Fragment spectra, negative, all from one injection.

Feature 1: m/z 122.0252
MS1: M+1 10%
66.0350:0.379 [C4H4N- loss of C2O2] 94.0300:1.000 [C5H4NO- loss of CO] 96.1054:0.139 122.0252:0.961 [C6H4NO2- precursor]
Assignment: Ion C6H4NO2-, likely [M-H]- of C6H5NO2; structure open. Confidence 0.92. Retention time: 10.6 min. Collision energy 40.
Structure candidates for C6H5NO2 [M-H]-, most likely first: 11% 3-Hydroxyisonicotinaldehyde, O=Cc1ccncc1O | 6% 2-methylpyridine-3,4-dione, CC1=NC=CC(=O)C1=O | 5% 1-ethenylpyrrole-2,3-dione, C=CN1C=CC(=O)C1=O | 3% 5-hydroxypyridine-2-carbaldehyde, O=Cc1ccc(O)cn1 | 75% something else

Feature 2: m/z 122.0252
66.0351:0.335 [C4H4N- loss of C2O2] 92.9947:0.114 94.0302:1.000 [C5H4NO- loss of CO] 122.0250:0.880 [C6H4NO2- precursor]
Assignment: Ion C6H4NO2-, likely [M-H]- of C6H5NO2; structure open. Confidence 0.93. Retention time: 10.9 min. Collision energy 40.
Structure candidates for C6H5NO2 [M-H]-, most likely first: 10% 3-Hydroxyisonicotinaldehyde, O=Cc1ccncc1O | 5% 4-oxo-1H-pyridine-2-carbaldehyde, O=Cc1cc(=O)cc[nH]1 | 5% 2-methylpyridine-3,4-dione, CC1=NC=CC(=O)C1=O | 3% 5-hydroxypyridine-2-carbaldehyde, O=Cc1ccc(O)cn1 | 77% something else

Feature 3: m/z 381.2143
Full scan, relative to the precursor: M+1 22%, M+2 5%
59.0140:1.000 [C2H3O2-] 76.9704:0.033 303.1815:0.025 321.1925:0.111 [C15H29O7- loss of C2H4O2]
Assignment: The ion is best explained as C17H33O9-. Retention time: 12.8 min. Collision energy 40.

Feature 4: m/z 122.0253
66.0351:0.329 [C4H4N- loss of C2O2] 94.0301:1.000 [C5H4NO- loss of CO] 108.9967:0.215 122.0249:0.766 [C6H4NO2- precursor]
Assignment: Ion C6H4NO2-, likely [M-H]- of C6H5NO2; structure open. Confidence 0.92. Retention time: 13.1 min. Collision energy 40.
Structure candidates for C6H5NO2 [M-H]-, most likely first: 11% 3-Hydroxyisonicotinaldehyde, O=Cc1ccncc1O | 5% 4-oxo-1H-pyridine-2-carbaldehyde, O=Cc1cc(=O)cc[nH]1 | 4% 2-methylpyridine-3,4-dione, CC1=NC=CC(=O)C1=O | 3% 5-hydroxypyridine-2-carbaldehyde, O=Cc1ccc(O)cn1 | 77% something else

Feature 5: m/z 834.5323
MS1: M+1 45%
78.9591:0.836 [O3P-] 99.9542:0.226 152.9960:0.461 [C3H6O5P-] 231.9747:0.285 283.2650:1.000 [C18H35O2-] 302.2674:0.314 302.3034:0.632 419.2565:0.725 [C21H40O6P-] 618.7512:0.350 747.4952:0.439
Assignment: Ion C46H77NO10P-, likely [M-H]- of C46H78NO10P; structure open. Likely class: Glycerophospholipids. Confidence 0.93. Retention time: 13.3 min. Collision energy 40.

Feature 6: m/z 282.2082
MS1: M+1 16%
70.0298:0.146 [C3H4NO-] 96.0094:0.145 [C4H2NO2-] 97.0175:0.245 [C4H3NO2-•] 108.1028:0.109 264.1981:0.243 [C16H26NO2- loss of H2O] 282.2093:1.000 [C16H28NO3- precursor]
Assignment: Composition C16H28NO3-; not identified further. Confidence 0.91. Retention time: 13.2 min. Collision energy 40.
Structure candidates for C16H29NO3 [M-H]-, most likely first: 11% 2-(2-amino-2-oxoethyl)-4,6,8-trimethylundec-4-enoic acid, CCCC(C)CC(C)C=C(C)CC(CC(N)=O)C(=O)O | 5% 13-(prop-2-enoylamino)tridecanoic acid, C=CC(=O)NCCCCCCCCCCCCC(=O)O | 3% 12-(2-methylprop-2-enoylamino)dodecanoic acid, C=C(C)C(=O)NCCCCCCCCCCCC(=O)O | 81% something else

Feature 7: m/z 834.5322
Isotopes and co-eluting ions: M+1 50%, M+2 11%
68.9077:0.099 78.9593:0.664 [O3P-] 80.9686:0.125 152.9968:0.565 [C3H6O5P-] 168.0056:0.108 283.2648:1.000 [C18H35O2-] 302.3016:0.124 305.7409:0.115 419.2571:0.488 [C21H40O6P-] 437.2700:0.131 472.3476:0.112 488.0146:0.125 489.5472:0.128 747.4893:0.228 762.8613:0.114
Assignment: Ion C46H77NO10P-, likely [M-H]- of C46H78NO10P; structure open. Likely class: Glycerophospholipids. Confidence 0.96. Retention time: 13.6 min. Collision energy 40.

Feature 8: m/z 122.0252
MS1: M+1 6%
62.0830:0.107 66.0351:0.375 [C4H4N- loss of C2O2] 69.0440:0.123 94.0303:1.000 [C5H4NO- loss of CO] 109.0753:0.097 122.0250:0.976 [C6H4NO2- precursor]
Assignment: Ion C6H4NO2-, likely [M-H]- of C6H5NO2; structure open. Confidence 0.92. Retention time: 9.9 min. Collision energy 40.
Structure candidates for C6H5NO2 [M-H]-, most likely first: 11% 2-oxo-2-(1H-pyrrol-2-yl)acetaldehyde, O=CC(=O)c1ccc[nH]1 | 6% 3-Hydroxyisonicotinaldehyde, O=Cc1ccncc1O | 5% 1-ethenylpyrrole-2,3-dione, C=CN1C=CC(=O)C1=O | 78% something else

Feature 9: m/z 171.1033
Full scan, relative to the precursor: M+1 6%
91.0408:0.058 [C3H7O3- loss of C6H8] 112.0555:0.046 120.1221:0.050 127.1131:0.084 [C8H15O- loss of CO2] 171.1031:1.000 [C9H15O3- precursor]
Assignment: Composition C9H15O3-; not identified further. Confidence 0.96. Retention time: 11.8 min. Collision energy 40.

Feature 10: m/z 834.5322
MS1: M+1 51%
78.9593:1.000 [O3P-] 85.8707:0.224 108.9665:0.226 152.9964:0.556 [C3H6O5P-] 158.1784:0.241 283.2654:0.997 [C18H35O2-] 302.2755:0.277 368.9515:0.303 419.2586:0.660 [C21H40O6P-] 747.4968:0.384 [C43H72O8P- loss of C3H5NO2]
Assignment: Ion C46H77NO10P-, likely [M-H]- of C46H78NO10P; structure open. Likely class: Glycerophospholipids. Confidence 0.96. Retention time: 13.4 min. Collision energy 40.

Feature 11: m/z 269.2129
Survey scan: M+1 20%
64.0540:0.025 95.0506:0.026 [C6H7O-] 97.0663:0.081 [C6H9O-] 113.0976:0.028 [C7H13O-] 225.2232:0.044 [C15H29O- loss of CO2] 251.2025:0.049 [C16H27O2- loss of H2O] 269.2135:1.000 [C16H29O3- precursor]
Assignment: Composition C16H29O3-; not identified further. Likely class: Fatty Acyls. Confidence 1.00. Retention time: 13.5 min. Collision energy 40.

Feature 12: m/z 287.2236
53.0821:0.146 59.0140:1.000 [C2H3O2-] 142.9251:0.304 244.0304:0.118 287.2242:0.536 [C16H31O4- precursor]
Assignment: Composition C16H31O4-; not identified further. Confidence 0.94. Retention time: 13.3 min. Collision energy 40.

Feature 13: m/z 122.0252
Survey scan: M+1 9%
56.9562:0.116 66.0350:0.435 [C4H4N- loss of C2O2] 73.0690:0.117 94.0303:0.991 [C5H4NO- loss of CO] 122.0252:1.000 [C6H4NO2- precursor]
Assignment: Ion C6H4NO2-, likely [M-H]- of C6H5NO2; structure open. Confidence 0.92. Retention time: 9.7 min. Collision energy 40.
Structure candidates for C6H5NO2 [M-H]-, most likely first: 7% 1-ethenylpyrrole-2,3-dione, C=CN1C=CC(=O)C1=O | 3% 3H-pyrrole-2,4-dicarbaldehyde, O=CC1=CN=C(C=O)C1 | 3% 4-oxo-3H-pyridine-2-carbaldehyde, O=CC1=NC=CC(=O)C1 | 87% something else

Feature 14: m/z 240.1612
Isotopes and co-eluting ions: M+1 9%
59.0140:0.873 [C2H3O2-] 63.0426:0.190 96.0090:0.212 [C4H2NO2-] 97.0174:0.524 [C4H3NO2-•] 145.1140:0.155 197.1578:0.172 222.1501:0.445 [C13H20NO2- loss of H2O] 240.1609:1.000 [C13H22NO3- precursor]
Assignment: Ion C13H22NO3-, likely [M-H]- of C13H23NO3; structure open. Confidence 0.80. Retention time: 11.5 min. Collision energy 40.

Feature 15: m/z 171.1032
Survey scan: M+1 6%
125.0971:0.056 [C8H13O- loss of CH2O2] 127.1128:0.052 [C8H15O- loss of CO2] 140.9002:0.045 171.1030:1.000 [C9H15O3- precursor]
Assignment: Composition C9H15O3-; not identified further. Confidence 0.99. Retention time: 10.1 min. Collision energy 40.

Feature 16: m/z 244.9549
142.9254:1.000 [C3BrN2-] 143.9255:0.064 214.9446:0.027 244.9553:0.554 [C5H5BrF3N2O- precursor]
Assignment: Best formula C5H6BrF3N2O as [M-H]-; not identified further. Retention time: 11.6 min. Collision energy 40.

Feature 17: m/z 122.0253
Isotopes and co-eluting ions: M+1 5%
66.0351:0.339 [C4H4N- loss of C2O2] 73.0781:0.133 94.0300:1.000 [C5H4NO- loss of CO] 115.8480:0.104 122.0250:0.955 [C6H4NO2- precursor]
Assignment: Ion C6H4NO2-, likely [M-H]- of C6H5NO2; structure open. Confidence 0.92. Retention time: 10.4 min. Collision energy 40.
Structure candidates for C6H5NO2 [M-H]-, most likely first: 7% 3-Hydroxyisonicotinaldehyde, O=Cc1ccncc1O | 5% 4-oxo-1H-pyridine-2-carbaldehyde, O=Cc1cc(=O)cc[nH]1 | 4% 1-ethenylpyrrole-2,3-dione, C=CN1C=CC(=O)C1=O | 84% something else

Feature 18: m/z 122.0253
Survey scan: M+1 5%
66.0351:0.327 [C4H4N- loss of C2O2] 94.0301:1.000 [C5H4NO- loss of CO] 105.0214:0.093 122.0250:0.893 [C6H4NO2- precursor]
Assignment: Ion C6H4NO2-, likely [M-H]- of C6H5NO2; structure open. Confidence 0.92. Retention time: 10.2 min. Collision energy 40.
Structure candidates for C6H5NO2 [M-H]-, most likely first: 7% 3-Hydroxyisonicotinaldehyde, O=Cc1ccncc1O | 5% 4-oxo-1H-pyridine-2-carbaldehyde, O=Cc1cc(=O)cc[nH]1 | 3% 2-methylpyridine-3,4-dione, CC1=NC=CC(=O)C1=O | 85% something else

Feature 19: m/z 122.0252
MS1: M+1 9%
66.0350:0.561 [C4H4N- loss of C2O2] 94.0302:0.914 [C5H4NO- loss of CO] 122.0247:1.000 [C6H4NO2- precursor]
Assignment: Ion C6H4NO2-, likely [M-H]- of C6H5NO2; structure open. Confidence 0.99. Retention time: 10.0 min. Collision energy 40.
Structure candidates for C6H5NO2 [M-H]-, most likely first: 8% 1H-pyrrole-2,5-dicarbaldehyde, O=Cc1ccc(C=O)[nH]1 | 5% 1H-pyrrole-2,4-dicarbaldehyde, O=Cc1c[nH]c(C=O)c1 | 87% something else

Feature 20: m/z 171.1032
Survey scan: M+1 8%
70.0982:0.048 127.1131:0.127 [C8H15O- loss of CO2] 143.8784:0.054 171.1031:1.000 [C9H15O3- precursor]
Assignment: Composition C9H15O3-; not identified further. Confidence 0.97. Retention time: 9.6 min. Collision energy 40.

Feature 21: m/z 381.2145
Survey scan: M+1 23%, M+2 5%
59.0140:1.000 [C2H3O2-] 76.9704:0.024 303.1817:0.033 321.1931:0.143 [C15H29O7- loss of C2H4O2]
Assignment: Formula only (level 4): ion C17H33O9-; adduct uncertain. Retention time: 13.3 min. Collision energy 40.

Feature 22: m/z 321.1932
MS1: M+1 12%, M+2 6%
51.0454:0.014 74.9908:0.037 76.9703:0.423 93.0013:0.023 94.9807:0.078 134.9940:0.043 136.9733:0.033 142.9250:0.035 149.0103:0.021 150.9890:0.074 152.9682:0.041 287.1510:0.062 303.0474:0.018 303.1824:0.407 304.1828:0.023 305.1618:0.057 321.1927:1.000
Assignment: Unknown. Retention time: 12.6 min. Collision energy 40.

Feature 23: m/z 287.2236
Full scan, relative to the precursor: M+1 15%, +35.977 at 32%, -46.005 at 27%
56.0757:0.118 59.0140:1.000 [C2H3O2-] 91.9429:0.126 142.9258:0.178 287.2238:0.383 [C16H31O4- precursor]
Assignment: Composition C16H31O4-; not identified further. Confidence 0.97. Retention time: 13.6 min. Collision energy 40.

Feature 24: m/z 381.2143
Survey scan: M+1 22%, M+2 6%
59.0140:1.000 [C2H3O2-] 76.9702:0.029 303.1817:0.033 321.1928:0.126 [C15H29O7- loss of C2H4O2]
Assignment: Precursor ion composition C17H33O9-; no structure assigned. Retention time: 13.4 min. Collision energy 40.

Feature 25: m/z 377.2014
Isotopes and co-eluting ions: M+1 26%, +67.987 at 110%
79.9577:0.121 80.9655:1.000 [HO3S-] 295.2291:0.777 [C18H31O3- loss of H2O3S] 370.1115:0.100 377.2002:0.456 [C18H33O6S- precursor]
Assignment: Composition C18H33O6S-; not identified further. Confidence 0.99. Retention time: 11.8 min. Collision energy 40.

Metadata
Source: Mus musculus
MS platform: Thermo Q Exactive HF hybrid Orbitrap
Run details: genotype: Shank3b knockout; material: anterior cingulate cortex; chromatography: Reversed phase; Thermo Hypersil GOLD aQ (100 x 2.1mm,1.9um); sample source: Anterior Cingulate Cortex; treatment: KO
Project: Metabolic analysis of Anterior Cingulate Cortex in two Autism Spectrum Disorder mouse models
